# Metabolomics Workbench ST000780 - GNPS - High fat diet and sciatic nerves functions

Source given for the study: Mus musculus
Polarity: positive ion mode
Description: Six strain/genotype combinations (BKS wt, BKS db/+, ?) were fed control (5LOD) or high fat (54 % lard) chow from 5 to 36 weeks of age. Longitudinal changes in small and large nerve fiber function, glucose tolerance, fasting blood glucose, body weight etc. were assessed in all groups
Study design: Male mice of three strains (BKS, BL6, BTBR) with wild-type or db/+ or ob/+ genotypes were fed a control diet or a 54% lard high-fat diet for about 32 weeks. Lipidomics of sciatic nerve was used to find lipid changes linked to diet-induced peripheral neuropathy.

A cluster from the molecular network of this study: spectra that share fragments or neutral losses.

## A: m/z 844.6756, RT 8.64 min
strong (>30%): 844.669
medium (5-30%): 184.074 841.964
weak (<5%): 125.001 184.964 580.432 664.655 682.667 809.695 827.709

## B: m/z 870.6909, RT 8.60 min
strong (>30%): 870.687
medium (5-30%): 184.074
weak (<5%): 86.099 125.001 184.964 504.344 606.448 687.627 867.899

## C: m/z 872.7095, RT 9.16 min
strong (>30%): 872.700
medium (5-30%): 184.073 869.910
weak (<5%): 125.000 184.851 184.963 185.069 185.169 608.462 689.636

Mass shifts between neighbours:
C - B: 2.019 (+H2)
C - A: 28.034 (+C2H4)

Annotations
B: [M+H]+ of PC 42:2, C50H96NO8P (rule-based lipid annotation).
C: PC 42:1, C50H98NO8P, [M+H]+; phosphatidylcholine by its class-specific fragments. Sum composition; the individual chains are not resolved.
A: PC 40:1, C48H94NO8P, [M+H]+; phosphatidylcholine by its class-specific fragments.
